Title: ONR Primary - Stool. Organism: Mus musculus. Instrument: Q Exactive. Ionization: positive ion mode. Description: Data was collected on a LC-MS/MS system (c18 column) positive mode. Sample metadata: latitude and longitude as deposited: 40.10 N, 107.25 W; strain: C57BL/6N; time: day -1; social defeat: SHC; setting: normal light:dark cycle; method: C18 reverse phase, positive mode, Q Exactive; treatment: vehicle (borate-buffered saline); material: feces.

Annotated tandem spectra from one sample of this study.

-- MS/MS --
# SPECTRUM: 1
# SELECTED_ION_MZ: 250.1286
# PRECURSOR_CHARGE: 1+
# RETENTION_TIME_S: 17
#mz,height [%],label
84.081,5,C5H10N+
97.028,6,C5H5O2+
100.076,14,C5H10NO+
101.060,17,
112.076,9,C6H10NO+
118.086,8,C5H12NO2+
130.086,8,C6H12NO2+
142.086,7,C7H12NO2+
150.091,5,C9H12NO+
178.086,8,C10H12NO2+ (H8O4 lost)
196.097,26,C10H14NO3+ (3 H2O lost)
214.108,20,C10H16NO4+ (2 H2O lost)
232.118,100,C10H18NO5+ (H2O lost)
250.129,24,C10H20NO6+ precursor
ID: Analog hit: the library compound | CC(CO)NC(C=O)C(O)C(O)C(O)CO | [M+H]+ | delta +12.0000 | +C. Likely C10H19NO6, observed as [M+H]+. The scaffold is a hypothesis.

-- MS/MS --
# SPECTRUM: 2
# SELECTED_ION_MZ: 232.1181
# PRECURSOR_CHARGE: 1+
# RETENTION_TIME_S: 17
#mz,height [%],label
55.055,11,C4H7+
84.081,7,C5H10N+
97.028,13,C5H5O2+
100.076,23,C5H10NO+
101.060,24,C5H9O2+
112.076,11,C6H10NO+
132.066,9,C5H10NO3+
136.076,10,C8H10NO+ (C2H8O4 lost)
142.086,8,C7H12NO2+ (C3H6O3 lost)
150.091,9,C9H12NO+ (CH6O4 lost)
178.086,14,C10H12NO2+ (3 H2O lost)
196.097,39,C10H14NO3+ (2 H2O lost)
214.107,29,C10H16NO4+ (H2O lost)
232.118,100,C10H18NO5+ precursor
ID: Composition C10H18NO5+; not identified further. Confidence 0.99.

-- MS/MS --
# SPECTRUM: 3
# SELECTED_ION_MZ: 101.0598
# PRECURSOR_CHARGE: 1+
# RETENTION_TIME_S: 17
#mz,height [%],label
55.055,100,C4H7+ (CH2O2 lost)
56.050,48,
57.034,3,
57.053,4,
59.050,31,C3H7O+ (C2H2O lost)
72.081,6,
82.065,2,
83.049,16,C5H7O+ (H2O lost)
101.060,33,C5H9O2+ precursor
ID: Likely formula C5H8O2 ([M+H]+, ion C5H9O2+). Confidence 0.98.
Chance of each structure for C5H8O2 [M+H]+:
- 5-valerolactone, O=C1CCCCO1, p=0.25
- 4-pentenoic acid, C=CCCC(=O)O, p=0.05
- Gamma-Valerolactone, CC1CCC(=O)O1, p=0.05
- Glutaraldehyde, O=CCCCC=O, p=0.03
- none of these, p=0.62

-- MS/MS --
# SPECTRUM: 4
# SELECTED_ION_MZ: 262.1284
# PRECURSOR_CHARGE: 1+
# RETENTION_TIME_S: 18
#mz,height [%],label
55.055,6,C4H7+
81.034,5,C5H5O+
84.081,19,C5H10N+
97.029,12,C5H5O2+
100.076,15,C5H10NO+
101.060,16,C5H9O2+
112.076,24,C6H10NO+
130.086,22,C6H12NO2+
142.086,11,C7H12NO2+
196.097,24,C10H14NO3+ (CH6O3 lost)
208.097,7,C11H14NO3+ (3 H2O lost)
226.107,8,C11H16NO4+ (2 H2O lost)
244.118,26,C11H18NO5+ (H2O lost)
262.128,100,C11H20NO6+ precursor
ID: Composition C11H20NO6+; not identified further. Confidence 0.99.

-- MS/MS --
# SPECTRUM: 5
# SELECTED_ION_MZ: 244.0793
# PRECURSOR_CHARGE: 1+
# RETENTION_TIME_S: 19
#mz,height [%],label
70.065,6,C4H8N+
81.034,2,C5H5O+
84.081,9,C5H10N+
97.028,4,C5H5O2+
130.086,3,C6H12NO2+
153.103,6,
180.066,4,
180.113,2,
184.096,3,
185.092,2,
198.125,5,
226.068,15,C8H13NNaO5+ (H2O lost)
227.102,3,
244.079,100,C8H15NNaO6+ precursor
ID: Likely formula C8H15NO6 ([M+Na]+, ion C8H15NNaO6+). Confidence 0.93.
Chance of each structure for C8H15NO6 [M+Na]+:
- N-acetylglucosamine, CC(=O)NC1C(O)OC(CO)C(O)C1O, p=0.18
- N-Acetyl-D-Mannosamine, CC(=O)NC(C=O)C(O)C(O)C(O)CO, p=0.10
- none of these, p=0.72

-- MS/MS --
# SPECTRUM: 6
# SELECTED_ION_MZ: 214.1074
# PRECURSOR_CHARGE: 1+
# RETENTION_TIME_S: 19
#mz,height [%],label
70.065,14,C4H8N+
72.081,47,C4H10N+
81.034,18,C5H5O+
97.028,25,C5H5O2+
100.076,26,C5H10NO+
101.060,20,C5H9O2+
114.055,14,C5H8NO2+
136.076,14,C8H10NO+ (C2H6O3 lost)
150.092,18,C9H12NO+ (CH2O2 + H2O lost)
155.082,24,
168.102,20,C9H14NO2+ (CH2O2 lost)
178.086,33,C10H12NO2+ (2 H2O lost)
196.097,76,C10H14NO3+ (H2O lost)
214.108,100,C10H16NO4+ precursor
ID: Composition C10H16NO4+; not identified further. Confidence 1.00.

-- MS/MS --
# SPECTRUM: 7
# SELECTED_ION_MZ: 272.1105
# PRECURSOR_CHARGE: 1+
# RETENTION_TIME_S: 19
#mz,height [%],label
70.066,8,C4H8N+
84.081,6,C5H10N+
113.021,22,C3H6NaO3+
126.054,2,
140.068,38,C5H11NNaO2+
152.069,5,C6H11NNaO2+
175.118,4,
182.079,100,C7H13NNaO3+ (C3H6O3 lost)
236.090,17,
254.102,9,
272.111,71,C10H19NNaO6+ precursor
ID: Likely formula C10H19NO6 ([M+Na]+, ion C10H19NNaO6+). Confidence 0.98.

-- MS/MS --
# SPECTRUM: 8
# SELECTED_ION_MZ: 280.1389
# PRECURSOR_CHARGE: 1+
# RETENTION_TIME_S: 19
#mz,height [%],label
84.081,8,C5H10N+
100.076,10,C5H10NO+
101.060,11,
112.076,13,C6H10NO+
118.086,6,C5H12NO2+
130.086,17,C6H12NO2+
142.086,8,C7H12NO2+
196.097,21,C10H14NO3+ (CH8O4 lost)
208.097,5,C11H14NO3+ (H8O4 lost)
226.107,5,C11H16NO4+ (3 H2O lost)
244.118,19,C11H18NO5+ (2 H2O lost)
262.129,100,C11H20NO6+ (H2O lost)
263.132,5,
280.139,19,C11H22NO7+ precursor
ID: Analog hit: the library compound | CC(CO)NC(C=O)C(O)C(O)C(O)CO | [M+H]+ | delta +42.0106 | +C2H2O. That gives C11H21NO7 ([M+H]+). The formula is firmer than the structure.

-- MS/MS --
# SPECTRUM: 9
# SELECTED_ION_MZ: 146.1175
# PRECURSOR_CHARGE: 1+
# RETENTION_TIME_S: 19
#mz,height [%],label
55.055,2,
60.081,8,C3H10N+ (C4H6O2 lost)
72.081,2,
84.081,5,C5H10N+ (C2H6O2 lost)
86.097,2,
87.044,14,C4H7O2+ (C3H9N lost)
90.091,3,
100.112,100,C6H14N+ (CH2O2 lost)
101.060,4,
101.115,3,
119.049,10,
128.107,3,
146.118,48,C7H16NO2+ precursor
ID: Composition C7H16NO2+; not identified further. Confidence 1.00.

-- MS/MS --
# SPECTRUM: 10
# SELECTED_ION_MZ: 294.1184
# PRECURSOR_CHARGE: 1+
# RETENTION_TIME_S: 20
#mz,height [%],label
72.081,19,C4H10N+
84.081,68,C5H10N+
96.045,20,C5H6NO+
97.029,16,C5H5O2+
100.076,26,C5H10NO+
101.060,30,C5H9O2+
112.076,20,C6H10NO+
130.086,35,C6H12NO2+
178.087,22,C10H12NO2+
196.097,52,C10H14NO3+ (CH6O5 lost)
240.087,26,C11H14NO5+ (3 H2O lost)
258.098,46,C11H16NO6+ (2 H2O lost)
276.107,64,C11H18NO7+ (H2O lost)
294.118,100,C11H20NO8+ precursor
ID: Likely formula C11H19NO8 ([M+H]+, ion C11H20NO8+). Confidence 0.92.
Chance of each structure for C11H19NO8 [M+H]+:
- CC(C)C(NC(=O)C1OC(O)C(O)C(O)C1O)C(=O)O (in silico), p=0.14
- CC(C)C(NC(=O)C(O)C(O)C(O)C(O)C=O)C(=O)O (in silico), p=0.03
- none of these, p=0.83

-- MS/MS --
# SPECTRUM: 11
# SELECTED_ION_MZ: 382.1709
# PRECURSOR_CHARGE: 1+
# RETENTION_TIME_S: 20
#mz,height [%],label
57.034,6,C3H5O+
73.029,14,C3H5O2+
84.081,7,C5H10N+
100.076,5,C5H10NO+
101.060,6,C5H9O2+
130.086,6,C6H12NO2+
178.087,5,C10H12NO2+
196.097,17,C10H14NO3+
214.108,13,C10H16NO4+
232.118,100,C10H18NO5+
233.122,5,
250.129,16,C10H20NO6+
364.161,44,C15H26NO9+ (H2O lost)
382.170,9,C15H28NO10+ precursor
ID: Likely formula C15H27NO10 ([M+H]+, ion C15H28NO10+). Confidence 0.94.

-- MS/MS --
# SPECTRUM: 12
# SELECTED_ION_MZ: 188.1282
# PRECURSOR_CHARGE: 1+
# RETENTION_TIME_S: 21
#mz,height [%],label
55.055,17,C4H7+
70.065,21,C4H8N+
72.081,16,C4H10N+
84.081,20,C5H10N+
88.076,42,C4H10NO+
100.076,25,C5H10NO+ (C4H8O2 lost)
101.060,42,C5H9O2+ (C4H9NO lost)
128.071,38,C6H10NO2+ (C3H8O lost)
130.086,33,C6H12NO2+ (C3H6O lost)
142.086,28,C7H12NO2+ (C2H6O lost)
152.107,23,C9H14NO+ (2 H2O lost)
170.063,21,
170.118,61,C9H16NO2+ (H2O lost)
188.128,100,C9H18NO3+ precursor
ID: Likely formula C9H17NO3 ([M+H]+, ion C9H18NO3+). Confidence 0.83.

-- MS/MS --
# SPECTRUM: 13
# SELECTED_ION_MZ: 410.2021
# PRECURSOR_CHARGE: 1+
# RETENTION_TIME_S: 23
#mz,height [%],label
84.081,6,C5H10N+
87.044,54,C4H7O2+
95.049,3,
100.075,5,C5H10NO+
101.060,4,C5H9O2+
110.071,14,
130.086,3,
142.087,3,
210.113,32,C11H16NO3+
228.123,39,C11H18NO4+
246.134,100,C11H20NO5+
316.896,3,
392.192,22,C17H30NO9+ (H2O lost)
410.202,17,C17H32NO10+ precursor
ID: Composition C17H32NO10+; not identified further. Confidence 0.93.

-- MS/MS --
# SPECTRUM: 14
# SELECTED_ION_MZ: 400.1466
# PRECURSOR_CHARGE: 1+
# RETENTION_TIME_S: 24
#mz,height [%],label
70.066,11,C4H8N+
84.044,3,
84.081,4,
110.071,3,
116.071,3,
130.827,3,
136.062,100,C5H6N5+
253.203,3,
258.754,3,
268.104,12,C10H14N5O4+
387.981,3,
400.151,4,C15H22N5O8+ precursor
ID: Likely formula C15H21N5O8 ([M+H]+, ion C15H22N5O8+). Confidence 0.98.
Chance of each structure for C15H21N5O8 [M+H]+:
- Nc1ncnc2c1ncn2C1OC(COC2OC(CO)C(O)C2O)C(O)C1O, p=0.17
- Nc1ncnc2c1ncn2C1OC(CO)C(O)C1OC1OC(CO)C(O)C1O, p=0.12
- OCC1OC(Nc2ncnc3c2ncn3C2OC(CO)C(O)C2O)C(O)C1O, p=0.12
- Nc1ncnc2c1ncn2C1OC(CO)C(OC2OC(CO)C(O)C2O)C1O, p=0.05
- N=c1c2ncn(C3OC(CO)C(O)C3O)c2ncn1C1OC(CO)C(O)C1O, p=0.03
- none of these, p=0.51

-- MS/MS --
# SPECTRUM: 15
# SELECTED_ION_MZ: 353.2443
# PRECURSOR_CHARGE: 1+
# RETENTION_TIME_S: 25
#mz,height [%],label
70.066,6,C4H8N+
71.990,5,
84.081,53,C5H10N+
85.040,6,C3H5N2O+
86.097,6,C5H12N+
128.070,11,C6H10NO2+
130.086,14,C6H12NO2+
160.980,6,
208.169,8,C13H22NO+
290.211,13,C18H28NO2+ (CH5NO2 lost)
308.220,9,
335.123,7,
335.232,33,C19H31N2O3+ (H2O lost)
353.245,100,C19H33N2O4+ precursor
ID: Composition C19H33N2O4+; not identified further. Confidence 0.99.
Chance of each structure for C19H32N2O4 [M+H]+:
- CC(C)CC(=NCCCCC(N)C(=O)O)C1=C(O)CC(C)(C)CC1=O, p=0.35
- none of these, p=0.65

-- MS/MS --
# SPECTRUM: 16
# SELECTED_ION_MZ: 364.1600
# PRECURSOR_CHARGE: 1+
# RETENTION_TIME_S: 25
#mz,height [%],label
73.029,23,C3H5O2+
84.081,10,C5H10N+
100.076,9,C5H10NO+
110.071,7,
111.044,6,C6H7O2+
130.086,9,C6H12NO2+
196.097,21,C10H14NO3+
214.108,11,C10H16NO4+
232.118,100,C10H18NO5+
252.874,6,
268.292,6,
299.032,6,
346.150,20,C15H24NO8+ (H2O lost)
364.157,37,C15H26NO9+ precursor
ID: Tentative composition C15H26NO9+. Confidence 0.88.

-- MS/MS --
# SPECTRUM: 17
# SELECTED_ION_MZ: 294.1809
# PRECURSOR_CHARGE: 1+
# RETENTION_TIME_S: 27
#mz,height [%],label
72.081,9,C4H10N+
84.081,100,C5H10N+
120.081,34,C8H10N+
129.102,21,C6H13N2O+
130.050,17,C5H8NO3+
130.087,10,C6H12NO2+
147.077,20,C5H11N2O3+
147.113,6,C6H15N2O2+
230.139,5,
258.097,5,
276.107,10,
276.141,4,
277.155,4,C15H21N2O3+ (NH3 lost)
294.181,22,C15H24N3O3+ precursor
ID: Likely formula C15H23N3O3 ([M+H]+, ion C15H24N3O3+). Confidence 0.98.
Chance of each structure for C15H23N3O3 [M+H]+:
- Lysylphenylalanine, NCCCCC(N)C(=O)NC(Cc1ccccc1)C(=O)O, p=0.47
- phenylalanyllysine, NCCCCC(NC(=O)C(N)Cc1ccccc1)C(=O)O, p=0.11
- none of these, p=0.42

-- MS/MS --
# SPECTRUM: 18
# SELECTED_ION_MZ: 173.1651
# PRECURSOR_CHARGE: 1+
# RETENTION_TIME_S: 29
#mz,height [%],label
70.065,7,C4H8N+
71.050,6,C4H7O+
84.081,6,C5H10N+ (C4H11NO lost)
86.097,100,C5H12N+ (C4H9NO lost)
90.948,4,
100.076,11,C5H10NO+ (C4H11N lost)
103.123,7,C5H15N2+ (C4H6O lost)
116.071,7,
128.071,6,
128.107,9,C7H14NO+ (C2H7N lost)
131.974,5,
149.940,4,
156.139,35,C9H18NO+ (NH3 lost)
173.165,41,C9H21N2O+ precursor
ID: Likely formula C9H20N2O ([M+H]+, ion C9H21N2O+). Confidence 0.96.
Chance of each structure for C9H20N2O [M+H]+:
- N-(5-aminopentyl)butanamide, CCCC(=O)NCCCCCN (in silico), p=0.11
- N-(5-aminopentyl)-2-methylpropanamide, CC(C)C(=O)NCCCCCN, p=0.05
- none of these, p=0.84

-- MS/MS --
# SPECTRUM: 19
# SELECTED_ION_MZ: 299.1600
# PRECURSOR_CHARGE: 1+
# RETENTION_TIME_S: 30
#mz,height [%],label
62.966,5,
70.065,14,C4H8N+
84.081,24,C5H10N+
101.060,11,C5H9O2+
181.097,9,C9H13N2O2+
196.143,7,
243.963,6,
281.120,7,
281.148,20,C14H21N2O4+ (H2O lost)
299.160,100,C14H23N2O5+ precursor
ID: Tentative composition C14H23N2O5+. Confidence 0.84.

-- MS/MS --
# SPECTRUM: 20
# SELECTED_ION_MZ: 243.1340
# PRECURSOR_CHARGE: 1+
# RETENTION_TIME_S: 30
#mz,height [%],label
70.066,24,C4H8N+
83.060,67,C4H7N2+
84.045,52,C4H6NO+
84.064,7,
84.081,24,C5H10N+
86.097,100,C5H12N+
129.066,30,C5H9N2O2+
129.101,8,C6H13N2O+
132.102,21,C6H14NO2+
196.144,23,
197.128,53,C10H17N2O2+ (CH2O2 lost)
197.145,8,
225.125,6,
243.133,54,C11H19N2O4+ precursor
ID: Composition C11H19N2O4+; not identified further. Confidence 1.00.

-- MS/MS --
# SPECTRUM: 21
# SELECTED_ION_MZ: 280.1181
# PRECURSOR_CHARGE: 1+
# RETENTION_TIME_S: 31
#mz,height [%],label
84.081,18,C5H10N+
87.032,16,
91.054,19,C7H7+
120.081,59,C8H10N+
131.058,28,
132.081,30,C9H10N+
144.081,19,C10H10N+
156.081,14,C11H10N+
198.091,14,C13H12NO+ (CH6O4 lost)
216.102,16,C13H14NO2+ (CH2O2 + H2O lost)
234.113,100,C13H16NO3+ (CH2O2 lost)
262.107,35,C14H16NO4+ (H2O lost)
262.129,52,
280.116,47,C14H18NO5+ precursor
ID: Composition C14H18NO5+; not identified further. Confidence 0.99.
Chance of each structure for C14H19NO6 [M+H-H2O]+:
- O=C(O)C(Cc1ccccc1)NCC(=O)C(O)C(O)CO, p=0.27
- O=C(O)C(Cc1ccccc1)NCC1(O)OCC(O)C1O, p=0.11
- none of these, p=0.62

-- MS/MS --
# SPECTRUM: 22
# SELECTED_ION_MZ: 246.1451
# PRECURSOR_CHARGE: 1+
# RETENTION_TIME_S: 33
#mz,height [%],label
69.070,27,C5H9+
86.097,54,C5H12N+
87.056,56,C3H7N2O+
110.024,28,C5H4NO2+
141.102,55,C7H13N2O+
166.086,100,C9H12NO2+ (CH8N2O2 lost)
183.113,11,C9H15N2O2+ (CH5NO2 lost)
187.108,56,C8H15N2O3+ (C2H5NO lost)
200.128,32,
208.883,32,
212.092,73,
226.894,44,
228.123,23,
229.118,29,C10H17N2O4+ (NH3 lost)
ID: Likely formula C10H19N3O4 ([M+H]+, ion C10H20N3O4+). Confidence 0.95.
Chance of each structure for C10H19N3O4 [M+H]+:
- Asparaginyl-Isoleucine, CCC(C)C(NC(=O)C(N)CC(N)=O)C(=O)O, p=0.11
- Asn-Leu, CC(C)CC(NC(=O)C(N)CC(N)=O)C(=O)O, p=0.05
- none of these, p=0.84

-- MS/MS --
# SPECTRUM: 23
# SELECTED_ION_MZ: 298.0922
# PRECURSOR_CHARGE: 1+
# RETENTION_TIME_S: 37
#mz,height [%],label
84.081,9,C5H10N+
120.081,6,C8H10N+
126.055,8,C6H8NO2+
192.029,69,C9H6NO4+
192.103,10,C11H14NO2+
214.010,5,
218.045,18,C11H8NO4+ (C2H8O3 lost)
232.060,7,C12H10NO4+ (CH6O3 lost)
234.113,8,
244.060,22,C13H10NO4+ (3 H2O lost)
262.071,41,C13H12NO5+ (2 H2O lost)
280.082,5,C13H14NO6+ (H2O lost)
280.116,6,
298.092,100,C13H16NO7+ precursor
ID: Likely formula C13H15NO7 ([M+H]+, ion C13H16NO7+). Confidence 0.85.

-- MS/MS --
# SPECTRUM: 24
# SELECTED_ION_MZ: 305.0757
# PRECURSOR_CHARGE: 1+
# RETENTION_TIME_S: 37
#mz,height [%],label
70.025,6,
70.029,5,C3H4NO+
84.081,9,
116.050,12,C8H6N+
144.045,27,C9H6NO+
172.039,85,C10H6NO2+
187.087,11,C11H11N2O+
190.051,49,C10H8NO3+
215.081,7,C12H11N2O2+ (C2H2O4 lost)
305.078,100,C14H13N2O6+ precursor
ID: Likely formula C14H12N2O6 ([M+H]+, ion C14H13N2O6+). Confidence 0.97.
Chance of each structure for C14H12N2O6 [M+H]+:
- 2-(2-oxo-1,2-dihydroquinoline-4-carboxamido)succinic acid, O=C(O)CC(NC(=O)c1cc(O)nc2ccccc12)C(=O)O, p=0.24
- none of these, p=0.76

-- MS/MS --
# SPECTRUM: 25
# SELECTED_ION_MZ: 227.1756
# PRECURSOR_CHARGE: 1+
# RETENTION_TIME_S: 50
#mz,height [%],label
69.070,3,C5H9+
79.054,1,C6H7+
96.081,19,C6H10N+
113.107,3,C6H13N2+
114.091,10,C6H12NO+
136.905,6,
164.900,1,
188.920,1,
208.944,1,
209.165,15,C12H21N2O+ (H2O lost)
210.147,1,
227.176,100,C12H23N2O2+ precursor
ID: Composition C12H23N2O2+; not identified further. Confidence 0.99.

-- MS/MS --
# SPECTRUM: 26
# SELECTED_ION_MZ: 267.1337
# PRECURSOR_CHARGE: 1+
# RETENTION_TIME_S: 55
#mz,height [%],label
72.081,10,C4H10N+
74.060,100,C3H8NO+
86.906,5,
120.081,30,C8H10N+
123.021,5,
137.060,9,C8H9O2+
166.086,55,C9H12NO2+
189.970,5,
250.143,26,
267.134,27,C13H19N2O4+ precursor
ID: C13H18N2O4, [M+H]+: H-Thr-Phe-OH or an isomer (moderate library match). CC(O)C(N)C(=O)NC(Cc1ccccc1)C(=O)O

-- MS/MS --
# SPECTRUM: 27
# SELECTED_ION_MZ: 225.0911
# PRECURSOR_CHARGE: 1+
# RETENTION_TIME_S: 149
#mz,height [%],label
103.054,12,C8H7+
104.062,6,C8H8+•
107.049,4,C7H7O+
131.049,26,C9H7O+ (C6H6O lost)
134.904,14,
154.078,3,C12H10+•
165.069,3,C13H9+ (C2H4O2 lost)
179.086,13,C14H11+ (CH2O2 lost)
182.072,10,C13H10O+•
197.096,6,C14H13O+ (CO lost)
198.802,3,
207.081,12,C15H11O+ (H2O lost)
210.068,7,C14H10O2+•
225.091,100,C15H13O2+ precursor
ID: Composition C15H13O2+; not identified further. Confidence 1.00.

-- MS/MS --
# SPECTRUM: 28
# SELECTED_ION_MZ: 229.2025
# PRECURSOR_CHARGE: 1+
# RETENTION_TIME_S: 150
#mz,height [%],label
70.066,10,C4H8N+
86.096,3,C5H12N+
113.071,10,C5H9N2O+
152.070,3,
155.118,63,C8H15N2O+ (C3H10N2 lost)
212.176,11,C11H22N3O+ (NH3 lost)
229.202,100,C11H25N4O+ precursor
ID: Likely formula C11H24N4O ([M+H]+, ion C11H25N4O+). Confidence 0.92.
Chance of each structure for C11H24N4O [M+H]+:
- NCCCNCCCCN1CCCNC1=O (in silico), p=0.15
- N-(3-aminopropyl)-N'-(3-isocyanatopropyl)butane-1,4-diamine, NCCCNCCCCNCCCN=C=O, p=0.03
- none of these, p=0.82

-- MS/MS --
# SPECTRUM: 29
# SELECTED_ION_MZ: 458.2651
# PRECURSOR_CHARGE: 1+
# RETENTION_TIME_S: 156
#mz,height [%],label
72.081,100,C4H10N+
86.097,23,C5H12N+
107.049,18,C7H7O+
112.112,6,C7H14N+
123.044,9,C7H7O2+
165.054,17,C9H9O3+
205.133,17,C12H17N2O+
206.118,96,C12H16NO2+
220.133,9,C13H18NO2+
221.129,17,C12H17N2O2+
222.112,98,C12H16NO3+
276.206,6,
277.189,8,
458.265,99,C25H36N3O5+ precursor
ID: Likely formula C25H35N3O5 ([M+H]+, ion C25H36N3O5+). Confidence 0.98.
Chance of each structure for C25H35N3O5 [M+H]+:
- NCCCCN(CCCNC(=O)CCc1ccc(O)cc1)C(=O)CCc1ccc(O)c(O)c1 (in silico), p=0.10
- NCCCCN(CCCNC(=O)CCc1ccc(O)c(O)c1)C(=O)CCc1ccc(O)cc1 (in silico), p=0.06
- none of these, p=0.84

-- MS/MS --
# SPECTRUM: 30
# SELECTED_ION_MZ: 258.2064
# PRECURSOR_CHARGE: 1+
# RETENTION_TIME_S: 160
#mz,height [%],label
70.065,4,C4H8N+
222.186,10,C14H24NO+ (2 H2O lost)
240.196,47,C14H26NO2+ (H2O lost)
241.200,2,
258.206,100,C14H28NO3+ precursor
ID: Likely formula C14H27NO3 ([M+H]+, ion C14H28NO3+). Confidence 0.95.
Chance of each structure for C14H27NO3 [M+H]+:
- CC1NC(CCCCCCCC(=O)O)CCC1O, p=0.21
- none of these, p=0.79
